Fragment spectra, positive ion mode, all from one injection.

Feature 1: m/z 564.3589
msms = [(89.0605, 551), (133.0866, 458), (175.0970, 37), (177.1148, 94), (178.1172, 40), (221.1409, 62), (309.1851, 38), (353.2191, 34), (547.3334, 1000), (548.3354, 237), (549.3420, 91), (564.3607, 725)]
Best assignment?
C24H50O13, [M+NH4]+: dodecaethylene glycol or an isomer (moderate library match). OCCOCCOCCOCCOCCOCCOCCOCCOCCOCCOCCOCCO. Class: Organic oxygen compounds > Organooxygen compounds. RT 4.3 min.
Fragment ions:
- 89.0605: C4H9O2+
- 133.0866: C6H13O3+
- 175.0970: C8H15O4+
- 221.1409: C10H21O5+
- 547.3334: C24H51O13+ (NH3 lost)
- 564.3607: precursor

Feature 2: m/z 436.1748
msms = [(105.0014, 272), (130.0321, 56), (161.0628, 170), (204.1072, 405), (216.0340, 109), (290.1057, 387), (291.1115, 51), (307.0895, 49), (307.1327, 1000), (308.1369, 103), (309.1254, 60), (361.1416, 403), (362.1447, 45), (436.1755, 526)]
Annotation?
Likely formula C17H29N3O8S ([M+H]+, ion C17H30N3O8S+). Class: Carboxylic acids and derivatives. Estimated probability 0.91. RT 4.3 min.
Structure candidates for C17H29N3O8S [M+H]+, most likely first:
- CCCCOC(=O)CCSCC(NC(=O)CCC(N)C(=O)O)C(=O)NCC(=O)O (in silico): 0.22
- something else: 0.78
Fragment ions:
- 105.0014: C3H5O2S+
- 130.0321: C5H8NOS+
- 204.1072: C9H18NO2S+
- 216.0340: C8H10NO4S+
- 290.1057: C15H16NO5+
- 307.1327: C12H23N2O5S+
- 436.1755: precursor

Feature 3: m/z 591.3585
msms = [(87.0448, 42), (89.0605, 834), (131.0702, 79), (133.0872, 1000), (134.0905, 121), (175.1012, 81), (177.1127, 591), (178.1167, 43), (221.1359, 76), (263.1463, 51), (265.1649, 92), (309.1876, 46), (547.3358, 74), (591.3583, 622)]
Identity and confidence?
Formula C26H54O14, ion [M+H]+. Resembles HO-PEG13-OH (OCCOCCOCCOCCOCCOCCOCCOCCOCCOCCOCCOCCOCCO) but not peak for peak; possibly an isomer. RT 4.4 min.
Fragment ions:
- 87.0448: C4H7O2+
- 89.0605: C4H9O2+
- 131.0702: C6H11O3+
- 133.0872: C6H13O3+
- 177.1127: C8H17O4+
- 265.1649: C12H25O6+
- 591.3583: precursor

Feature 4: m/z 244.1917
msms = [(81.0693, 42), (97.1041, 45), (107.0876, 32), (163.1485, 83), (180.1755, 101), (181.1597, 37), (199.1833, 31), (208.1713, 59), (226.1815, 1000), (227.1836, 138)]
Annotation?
Likely formula C13H25NO3 ([M+H]+, ion C13H26NO3+). Class: Fatty Acyls. Estimated probability 0.95. RT 5.9 min.
Structure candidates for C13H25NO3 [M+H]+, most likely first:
- 13-amino-13-oxotridecanoic acid, NC(=O)CCCCCCCCCCCC(=O)O (in silico): 0.21
- something else: 0.79
Fragment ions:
- 163.1485: C12H19+ (CH7NO3 lost)
- 180.1755: C12H22N+ (CH2O2 + H2O lost)
- 208.1713: C13H22NO+ (2 H2O lost)
- 226.1815: C13H24NO2+ (H2O lost)

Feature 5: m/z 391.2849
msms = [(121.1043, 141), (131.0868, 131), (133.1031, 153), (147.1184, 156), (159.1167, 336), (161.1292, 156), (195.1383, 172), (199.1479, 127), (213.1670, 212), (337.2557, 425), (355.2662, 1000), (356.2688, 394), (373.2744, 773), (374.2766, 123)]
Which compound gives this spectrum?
Composition C24H39O4+; not identified further. Estimated probability 1.00. RT 6.2 min.
Fragment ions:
- 131.0868: C10H11+
- 133.1031: C10H13+
- 147.1184: C11H15+
- 195.1383: C12H19O2+
- 337.2557: C24H33O+ (3 H2O lost)
- 355.2662: C24H35O2+ (2 H2O lost)
- 373.2744: C24H37O3+ (H2O lost)

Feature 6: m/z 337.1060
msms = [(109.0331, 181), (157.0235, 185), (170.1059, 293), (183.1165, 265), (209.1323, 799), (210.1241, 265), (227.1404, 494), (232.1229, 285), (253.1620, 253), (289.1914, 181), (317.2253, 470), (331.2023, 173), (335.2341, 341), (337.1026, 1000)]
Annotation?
No annotation. RT 6.3 min.

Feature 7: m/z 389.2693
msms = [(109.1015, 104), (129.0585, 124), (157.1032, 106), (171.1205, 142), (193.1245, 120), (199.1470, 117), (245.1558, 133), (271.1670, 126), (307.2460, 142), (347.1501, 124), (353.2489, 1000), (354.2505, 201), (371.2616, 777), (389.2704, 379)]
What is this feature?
Composition C24H37O4+; not identified further. Class: Steroids and steroid derivatives. Estimated probability 0.99. RT 6.3 min.
Structure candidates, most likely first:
- 3,12-Diketocholanic acid, CC(CCC(=O)O)C1CCC2C3CCC4CC(=O)CCC4(C)C3CC(=O)C12C as [M+H]+: 0.10
- 3beta,7alpha,12alpha-Trihydroxychol-5-en-24-oic Acid, CC(CCC(=O)O)C1CCC2C3C(O)C=C4CC(O)CCC4(C)C3CC(O)C12C as [M+H-H2O]+: 0.03
- something else: 0.87
Fragment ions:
- 109.1015: C8H13+
- 157.1032: C12H13+
- 193.1245: C12H17O2+
- 245.1558: C16H21O2+
- 307.2460: C23H31+ (CH6O4 lost)
- 353.2489: C24H33O2+ (2 H2O lost)
- 371.2616: C24H35O3+ (H2O lost)
- 389.2704: precursor

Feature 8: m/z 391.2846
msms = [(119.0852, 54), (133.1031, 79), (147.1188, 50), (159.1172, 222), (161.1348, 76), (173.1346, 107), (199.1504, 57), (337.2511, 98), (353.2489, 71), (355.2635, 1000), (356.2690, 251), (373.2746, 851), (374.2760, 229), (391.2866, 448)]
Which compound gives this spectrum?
Composition C24H39O4+; not identified further. Class: Steroids and steroid derivatives. Estimated probability 1.00. RT 6.4 min.
Fragment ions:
- 147.1188: C11H15+
- 159.1172: C12H15+
- 173.1346: C13H17+
- 199.1504: C15H19+
- 355.2635: C24H35O2+ (2 H2O lost)
- 373.2746: C24H37O3+ (H2O lost)
- 391.2866: precursor

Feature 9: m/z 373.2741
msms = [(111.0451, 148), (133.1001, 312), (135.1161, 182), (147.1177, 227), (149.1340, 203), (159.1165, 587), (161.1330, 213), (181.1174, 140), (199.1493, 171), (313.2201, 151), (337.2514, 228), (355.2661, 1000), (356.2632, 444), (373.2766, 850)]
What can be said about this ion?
Composition C24H37O3+; not identified further. Class: Steroids and steroid derivatives. Estimated probability 0.99. RT 6.4 min.
Fragment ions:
- 111.0451: C6H7O2+
- 147.1177: C11H15+
- 149.1340: C11H17+
- 161.1330: C12H17+
- 199.1493: C15H19+
- 313.2201: C21H29O2+ (C3H8O lost)
- 355.2661: C24H35O2+ (H2O lost)
- 373.2766: precursor

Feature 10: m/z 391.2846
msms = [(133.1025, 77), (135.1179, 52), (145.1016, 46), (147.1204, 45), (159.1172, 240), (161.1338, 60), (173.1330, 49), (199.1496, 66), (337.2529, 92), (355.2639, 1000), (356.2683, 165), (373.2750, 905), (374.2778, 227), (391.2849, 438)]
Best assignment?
Composition C24H39O4+; not identified further. Class: Steroids and steroid derivatives. Estimated probability 1.00. RT 6.4 min.
Fragment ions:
- 133.1025: C10H13+
- 135.1179: C10H15+
- 145.1016: C11H13+
- 159.1172: C12H15+
- 161.1338: C12H17+
- 173.1330: C13H17+
- 199.1496: C15H19+
- 337.2529: C24H33O+ (3 H2O lost)
- 355.2639: C24H35O2+ (2 H2O lost)
- 373.2750: C24H37O3+ (H2O lost)
- 391.2849: precursor

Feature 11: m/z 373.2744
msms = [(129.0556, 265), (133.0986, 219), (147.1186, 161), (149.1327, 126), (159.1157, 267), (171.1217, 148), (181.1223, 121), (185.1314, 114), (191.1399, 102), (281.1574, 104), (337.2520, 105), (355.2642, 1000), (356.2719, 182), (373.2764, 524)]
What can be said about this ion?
Composition C24H37O3+; not identified further. Estimated probability 0.99. RT 6.4 min.
Fragment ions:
- 129.0556: C6H9O3+
- 147.1186: C11H15+
- 149.1327: C11H17+
- 181.1223: C11H17O2+
- 355.2642: C24H35O2+ (H2O lost)
- 356.2719: C24H36O2+•
- 373.2764: precursor

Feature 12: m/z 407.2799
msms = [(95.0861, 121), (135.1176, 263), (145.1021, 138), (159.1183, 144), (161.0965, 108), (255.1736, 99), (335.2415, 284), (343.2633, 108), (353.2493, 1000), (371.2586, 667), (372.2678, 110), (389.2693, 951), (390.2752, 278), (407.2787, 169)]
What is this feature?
Composition C24H39O5+; not identified further. Estimated probability 0.99. RT 6.5 min.
Fragment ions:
- 95.0861: C7H11+
- 135.1176: C10H15+
- 145.1021: C11H13+
- 159.1183: C12H15+
- 161.0965: C11H13O+
- 343.2633: C23H35O2+ (CH2O2 + H2O lost)
- 353.2493: C24H33O2+ (3 H2O lost)
- 371.2586: C24H35O3+ (2 H2O lost)
- 372.2678: C24H36O3+•
- 389.2693: C24H37O4+ (H2O lost)
- 407.2787: precursor

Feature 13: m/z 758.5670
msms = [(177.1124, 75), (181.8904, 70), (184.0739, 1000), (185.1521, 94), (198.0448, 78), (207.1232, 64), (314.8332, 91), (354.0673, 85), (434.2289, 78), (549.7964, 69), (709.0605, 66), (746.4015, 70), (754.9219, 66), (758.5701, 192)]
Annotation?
[M+H]+ of PC 34:2, C42H80NO8P (rule-based lipid annotation). RT 7.0 min.
Fragment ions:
- 184.0739: C5H15NO4P+
- 207.1232: C9H19O5+
- 758.5701: precursor

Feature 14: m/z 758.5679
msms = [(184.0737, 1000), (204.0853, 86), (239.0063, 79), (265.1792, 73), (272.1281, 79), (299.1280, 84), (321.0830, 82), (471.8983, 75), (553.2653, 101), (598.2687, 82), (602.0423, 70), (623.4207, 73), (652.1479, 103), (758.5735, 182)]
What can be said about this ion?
PC 34:2, C42H80NO8P, [M+H]+; phosphatidylcholine by its class-specific fragments. RT 7.0 min.
Fragment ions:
- 184.0737: C5H15NO4P+
- 272.1281: C9H23NO6P+
- 758.5735: precursor

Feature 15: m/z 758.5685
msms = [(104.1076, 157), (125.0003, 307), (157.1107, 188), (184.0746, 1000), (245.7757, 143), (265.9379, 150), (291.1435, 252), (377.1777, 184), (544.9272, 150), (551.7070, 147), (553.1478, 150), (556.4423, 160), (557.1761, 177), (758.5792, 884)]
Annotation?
Fragments are those of a phosphatidylcholine. Mass fits PC 34:2, C42H80NO8P, as [M+H]+. RT 7.1 min.
Fragment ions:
- 104.1076: C5H14NO+
- 125.0003: C2H6O4P+
- 184.0746: C5H15NO4P+
- 758.5792: precursor

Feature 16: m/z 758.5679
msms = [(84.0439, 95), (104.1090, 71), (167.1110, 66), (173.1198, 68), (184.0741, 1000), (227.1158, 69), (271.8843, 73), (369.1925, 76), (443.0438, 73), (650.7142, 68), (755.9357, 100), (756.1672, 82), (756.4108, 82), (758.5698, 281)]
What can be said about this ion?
phosphatidylcholine; PC 34:2; C42H80NO8P; [M+H]+. Only the total of carbons and double bonds is known. RT 7.1 min.
Fragment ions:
- 184.0741: C5H15NO4P+
- 758.5698: precursor

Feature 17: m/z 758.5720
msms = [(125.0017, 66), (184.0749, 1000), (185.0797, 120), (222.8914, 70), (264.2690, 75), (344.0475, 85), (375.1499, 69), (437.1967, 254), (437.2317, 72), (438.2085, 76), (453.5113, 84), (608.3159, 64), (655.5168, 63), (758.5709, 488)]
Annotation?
[M+H]+ of PC 34:2, C42H80NO8P (rule-based lipid annotation). RT 7.1 min.
Fragment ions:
- 184.0749: C5H15NO4P+
- 264.2690: C18H34N+
- 437.2317: C20H38O8P+
- 758.5709: precursor

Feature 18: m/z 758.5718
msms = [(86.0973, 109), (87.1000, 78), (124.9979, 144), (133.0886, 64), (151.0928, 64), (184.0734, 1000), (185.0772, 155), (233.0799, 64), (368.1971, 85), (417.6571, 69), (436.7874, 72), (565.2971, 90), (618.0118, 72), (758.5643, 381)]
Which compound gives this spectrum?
[M+H]+ of PC 34:2, C42H80NO8P (rule-based lipid annotation). RT 7.2 min.
Fragment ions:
- 86.0973: C5H12N+
- 184.0734: C5H15NO4P+
- 233.0799: C6H18O7P+

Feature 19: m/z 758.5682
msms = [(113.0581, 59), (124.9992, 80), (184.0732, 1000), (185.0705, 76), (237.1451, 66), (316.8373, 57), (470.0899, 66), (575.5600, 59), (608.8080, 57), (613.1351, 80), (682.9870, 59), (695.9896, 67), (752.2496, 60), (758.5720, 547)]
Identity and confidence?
Level 3: PC 34:2 | C42H80NO8P | [M+H]+. RT 7.2 min.
Fragment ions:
- 184.0732: C9H12O4+•
- 758.5720: precursor

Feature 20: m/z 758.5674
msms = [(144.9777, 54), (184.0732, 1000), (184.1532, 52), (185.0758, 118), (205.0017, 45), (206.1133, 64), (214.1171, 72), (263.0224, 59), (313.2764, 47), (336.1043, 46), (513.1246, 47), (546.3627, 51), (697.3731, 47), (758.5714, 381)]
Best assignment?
PC 34:2, C42H80NO8P, [M+H]+; phosphatidylcholine by its class-specific fragments. RT 7.3 min.
Fragment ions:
- 184.0732: C9H12O4+•
- 313.2764: C19H37O3+
- 758.5714: precursor

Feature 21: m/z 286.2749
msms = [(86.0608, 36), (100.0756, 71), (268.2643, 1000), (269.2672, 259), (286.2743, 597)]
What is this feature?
Likely formula C17H35NO2 ([M+H]+, ion C17H36NO2+). Estimated probability 0.91. RT 7.3 min.
Fragment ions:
- 100.0756: C5H10NO+
- 268.2643: C17H34NO+ (H2O lost)
- 286.2743: precursor

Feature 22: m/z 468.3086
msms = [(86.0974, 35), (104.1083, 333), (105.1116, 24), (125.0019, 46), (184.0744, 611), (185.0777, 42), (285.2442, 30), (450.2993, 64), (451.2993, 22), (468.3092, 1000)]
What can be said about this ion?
LPC 14:0, C22H46NO7P, [M+H]+; lysophosphatidylcholine by its class-specific fragments. RT 7.6 min.
Fragment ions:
- 86.0974: C5H12N+
- 104.1083: C5H14NO+
- 184.0744: C5H15NO4P+
- 285.2442: C17H33O3+
- 450.2993: C22H45NO6P+ (H2O lost)
- 468.3092: precursor

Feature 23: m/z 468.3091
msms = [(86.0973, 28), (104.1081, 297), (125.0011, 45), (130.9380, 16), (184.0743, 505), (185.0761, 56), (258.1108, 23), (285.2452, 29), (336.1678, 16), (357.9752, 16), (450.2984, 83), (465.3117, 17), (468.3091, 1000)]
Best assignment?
Fragments are those of a lysophosphatidylcholine. Mass fits LPC 14:0, C22H46NO7P, as [M+H]+. RT 7.6 min.
Fragment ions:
- 86.0973: C5H12N+
- 104.1081: C5H14NO+
- 125.0011: C2H6O4P+
- 184.0743: C5H15NO4P+
- 258.1108: C8H21NO6P+
- 285.2452: C17H33O3+
- 450.2984: C22H45NO6P+ (H2O lost)
- 468.3091: precursor

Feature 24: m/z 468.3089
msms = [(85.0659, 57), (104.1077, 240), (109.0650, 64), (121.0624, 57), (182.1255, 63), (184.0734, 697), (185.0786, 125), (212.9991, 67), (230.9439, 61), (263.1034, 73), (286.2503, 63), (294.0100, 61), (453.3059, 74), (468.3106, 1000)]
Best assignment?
LPC 14:0, C22H46NO7P, [M+H]+; lysophosphatidylcholine by its class-specific fragments. RT 7.6 min.
Fragment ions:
- 85.0659: C5H9O+
- 104.1077: C5H14NO+
- 109.0650: C7H9O+
- 184.0734: C5H15NO4P+
- 468.3106: precursor

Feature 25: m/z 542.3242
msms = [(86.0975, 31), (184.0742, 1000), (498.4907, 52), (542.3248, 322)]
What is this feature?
Level 3: LPC 20:5 | C28H48NO7P | [M+H]+. RT 7.7 min.
Fragment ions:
- 184.0742: C5H15NO4P+
- 542.3248: precursor

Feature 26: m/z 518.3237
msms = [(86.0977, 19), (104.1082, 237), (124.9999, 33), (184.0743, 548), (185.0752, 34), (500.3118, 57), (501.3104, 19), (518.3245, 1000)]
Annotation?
[M+H]+ of LPC 18:3, C26H48NO7P (rule-based lipid annotation). RT 7.7 min.
Fragment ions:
- 104.1082: C5H14NO+
- 124.9999: C2H6O4P+
- 184.0743: C5H15NO4P+
- 518.3245: precursor

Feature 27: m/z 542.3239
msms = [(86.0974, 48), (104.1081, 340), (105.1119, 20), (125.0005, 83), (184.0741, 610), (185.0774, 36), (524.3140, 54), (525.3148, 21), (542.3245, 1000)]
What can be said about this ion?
Lipid: LPC 20:5 (C28H48NO7P, [M+H]+). The chain is known only by its carbons and double bonds. RT 7.8 min.
Fragment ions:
- 86.0974: C5H12N+
- 104.1081: C5H14NO+
- 125.0005: C2H6O4P+
- 184.0741: C5H15NO4P+
- 524.3140: C28H47NO6P+ (H2O lost)
- 542.3245: precursor

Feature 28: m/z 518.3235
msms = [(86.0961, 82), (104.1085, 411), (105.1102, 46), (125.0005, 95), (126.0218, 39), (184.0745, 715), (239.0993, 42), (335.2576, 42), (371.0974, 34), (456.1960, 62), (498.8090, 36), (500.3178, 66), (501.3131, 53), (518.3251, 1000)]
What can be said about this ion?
Level 3: LPC 18:3 | C26H48NO7P | [M+H]+. RT 7.8 min.
Fragment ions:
- 86.0961: C5H12N+
- 104.1085: C5H14NO+
- 125.0005: C2H6O4P+
- 184.0745: C5H15NO4P+
- 500.3178: C26H47NO6P+ (H2O lost)
- 518.3251: precursor

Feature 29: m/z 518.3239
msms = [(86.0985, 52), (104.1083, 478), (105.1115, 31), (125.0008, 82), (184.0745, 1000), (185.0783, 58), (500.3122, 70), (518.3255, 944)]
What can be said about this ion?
[M+H]+ of LPC 18:3, C26H48NO7P (rule-based lipid annotation). RT 7.8 min.
Fragment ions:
- 104.1083: C5H14NO+
- 125.0008: C2H6O4P+
- 184.0745: C5H15NO4P+
- 518.3255: precursor

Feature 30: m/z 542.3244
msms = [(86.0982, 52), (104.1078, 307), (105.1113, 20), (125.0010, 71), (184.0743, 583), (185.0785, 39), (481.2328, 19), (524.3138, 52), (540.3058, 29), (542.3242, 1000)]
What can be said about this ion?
lysophosphatidylcholine; LPC 20:5; C28H48NO7P; [M+H]+. RT 7.8 min.
Fragment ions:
- 104.1078: C5H14NO+
- 125.0010: C2H6O4P+
- 184.0743: C5H15NO4P+
- 524.3138: C28H47NO6P+ (H2O lost)
- 542.3242: precursor

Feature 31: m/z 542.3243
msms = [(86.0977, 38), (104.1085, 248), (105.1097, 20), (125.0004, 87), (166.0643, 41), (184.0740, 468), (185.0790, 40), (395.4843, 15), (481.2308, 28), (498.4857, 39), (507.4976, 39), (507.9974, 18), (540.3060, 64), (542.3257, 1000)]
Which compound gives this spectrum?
LPC 20:5, C28H48NO7P, [M+H]+; lysophosphatidylcholine by its class-specific fragments. RT 7.8 min.
Fragment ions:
- 86.0977: C5H12N+
- 104.1085: C5H14NO+
- 125.0004: C2H6O4P+
- 166.0643: C5H13NO3P+
- 184.0740: C5H15NO4P+
- 542.3257: precursor

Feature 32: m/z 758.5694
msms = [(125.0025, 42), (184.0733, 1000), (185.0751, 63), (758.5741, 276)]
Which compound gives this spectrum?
phosphatidylcholine; PC 34:2; C42H80NO8P; [M+H]+. RT 7.8 min.
Fragment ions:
- 184.0733: C9H12O4+•
- 758.5741: precursor

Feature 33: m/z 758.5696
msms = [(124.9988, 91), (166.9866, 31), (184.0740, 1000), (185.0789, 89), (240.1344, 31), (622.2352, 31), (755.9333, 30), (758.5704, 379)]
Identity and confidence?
phosphatidylcholine; PC 34:2; C42H80NO8P; [M+H]+. Sum composition; the individual chains are not resolved. RT 7.9 min.
Fragment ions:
- 184.0740: C5H15NO4P+
- 758.5704: precursor

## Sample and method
Sample origin: Mus musculus
Mass spectrometer: maXis 4G
Dose: undiluted
Setting: specific-pathogen-free
Extract: methanol
Material: portal vein blood plasma
Study: GF vs SPF murine portal peripheral blood
